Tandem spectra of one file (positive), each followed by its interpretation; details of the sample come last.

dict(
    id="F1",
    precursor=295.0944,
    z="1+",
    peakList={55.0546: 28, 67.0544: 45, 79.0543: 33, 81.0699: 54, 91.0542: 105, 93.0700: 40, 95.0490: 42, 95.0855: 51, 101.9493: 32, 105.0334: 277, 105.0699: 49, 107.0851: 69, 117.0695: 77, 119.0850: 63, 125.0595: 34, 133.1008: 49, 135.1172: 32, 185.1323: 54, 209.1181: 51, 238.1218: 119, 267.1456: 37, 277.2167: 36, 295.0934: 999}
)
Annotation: The ion is C16H16NaO4+. This ion alone may not settle the call. Eluted at 3.9 min.
Peak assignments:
m/z 55.0546 C4H7+
m/z 67.0544 C5H7+
m/z 79.0543 C6H7+
m/z 81.0699 C6H9+
m/z 91.0542 C7H7+
m/z 93.0700 C7H9+
m/z 95.0490 C6H7O+
m/z 95.0855 C7H11+
m/z 105.0334 C7H5O+
m/z 105.0699 C8H9+
m/z 107.0851 C8H11+
m/z 117.0695 C9H9+
m/z 119.0850 C9H11+
m/z 125.0595 C7H9O2+
m/z 133.1008 C10H13+
m/z 295.0934 C16H16NaO4+ (precursor)

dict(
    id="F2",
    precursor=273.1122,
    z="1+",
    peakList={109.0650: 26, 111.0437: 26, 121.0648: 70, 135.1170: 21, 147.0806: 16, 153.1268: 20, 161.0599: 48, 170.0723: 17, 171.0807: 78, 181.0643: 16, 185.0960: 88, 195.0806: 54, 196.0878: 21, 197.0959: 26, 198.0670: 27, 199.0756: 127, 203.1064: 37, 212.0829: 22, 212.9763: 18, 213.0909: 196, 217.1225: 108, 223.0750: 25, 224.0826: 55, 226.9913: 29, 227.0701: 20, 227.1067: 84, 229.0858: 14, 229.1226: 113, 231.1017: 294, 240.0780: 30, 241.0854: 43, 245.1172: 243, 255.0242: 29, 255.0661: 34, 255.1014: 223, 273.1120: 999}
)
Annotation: The ion is C16H17O4+. Eluted at 3.9 min.
Peak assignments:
m/z 109.0650 C7H9O+
m/z 111.0437 C6H7O2+
m/z 121.0648 C8H9O+
m/z 147.0806 C10H11O+
m/z 161.0599 C10H9O2+
m/z 171.0807 C12H11O+
m/z 181.0643 C13H9O+ (C3H8O3 lost)
m/z 185.0960 C13H13O+ (C3H4O3 lost)
m/z 195.0806 C14H11O+ (C2H6O3 lost)
m/z 197.0959 C14H13O+ (C2H4O3 lost)
m/z 199.0756 C13H11O2+ (C3H6O2 lost)
m/z 203.1064 C13H15O2+ (C3H2O2 lost)
m/z 213.0909 C14H13O2+ (C2H4O2 lost)
m/z 217.1225 C14H17O2+ (C2O2 lost)
m/z 223.0750 C15H11O2+ (CH6O2 lost)
m/z 224.0826 C15H12O2+•
m/z 227.0701 C14H11O3+ (C2H6O lost)
m/z 227.1067 C15H15O2+ (CH2O2 lost)
m/z 229.0858 C14H13O3+ (C2H4O lost)
m/z 229.1226 C15H17O2+ (CO2 lost)
m/z 231.1017 C14H15O3+ (C2H2O lost)
m/z 240.0780 C15H12O3+•
m/z 241.0854 C15H13O3+ (CH4O lost)
m/z 245.1172 C15H17O3+ (CO lost)
m/z 255.1014 C16H15O3+ (H2O lost)
m/z 273.1120 C16H17O4+ (precursor)

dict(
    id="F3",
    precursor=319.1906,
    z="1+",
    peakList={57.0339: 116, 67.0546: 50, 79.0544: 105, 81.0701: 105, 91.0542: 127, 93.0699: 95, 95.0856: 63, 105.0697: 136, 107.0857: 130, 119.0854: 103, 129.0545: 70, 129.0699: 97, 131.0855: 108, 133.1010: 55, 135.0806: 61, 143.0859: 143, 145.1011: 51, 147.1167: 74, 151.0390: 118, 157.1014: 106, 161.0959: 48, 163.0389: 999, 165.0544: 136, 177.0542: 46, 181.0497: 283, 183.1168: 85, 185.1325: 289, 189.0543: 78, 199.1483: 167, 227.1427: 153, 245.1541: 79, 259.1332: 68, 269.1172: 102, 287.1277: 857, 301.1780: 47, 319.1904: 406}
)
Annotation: The ion is C19H27O4+. Eluted at 3.9 min.
Peak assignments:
m/z 57.0339 C3H5O+
m/z 67.0546 C5H7+
m/z 79.0544 C6H7+
m/z 81.0701 C6H9+
m/z 91.0542 C7H7+
m/z 93.0699 C7H9+
m/z 95.0856 C7H11+
m/z 105.0697 C8H9+
m/z 107.0857 C8H11+
m/z 119.0854 C9H11+
m/z 129.0545 C6H9O3+
m/z 129.0699 C10H9+
m/z 131.0855 C10H11+
m/z 133.1010 C10H13+
m/z 135.0806 C9H11O+
m/z 143.0859 C11H11+
m/z 145.1011 C11H13+
m/z 147.1167 C11H15+
m/z 151.0390 C8H7O3+
m/z 157.1014 C12H13+
m/z 161.0959 C11H13O+
m/z 163.0389 C9H7O3+
m/z 165.0544 C9H9O3+
m/z 177.0542 C10H9O3+
m/z 181.0497 C9H9O4+
m/z 183.1168 C14H15+
m/z 185.1325 C14H17+
m/z 189.0543 C11H9O3+
m/z 199.1483 C15H19+
m/z 227.1427 C16H19O+ (C3H8O3 lost)
m/z 245.1541 C16H21O2+ (C3H6O2 lost)
m/z 259.1332 C16H19O3+ (C3H8O lost)
m/z 319.1904 C19H27O4+ (precursor)

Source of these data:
Source given for the study: environmental samples
MS platform: Q Exactive
Preparation in this study: Extraction in 7:3 MeOH:water (bulk) or 9:1 ethanol:water (swabs), Oasis HLB SPE, Vanquish UHPLC Kinetex C18, Q Exactive positive-mode DDA.
This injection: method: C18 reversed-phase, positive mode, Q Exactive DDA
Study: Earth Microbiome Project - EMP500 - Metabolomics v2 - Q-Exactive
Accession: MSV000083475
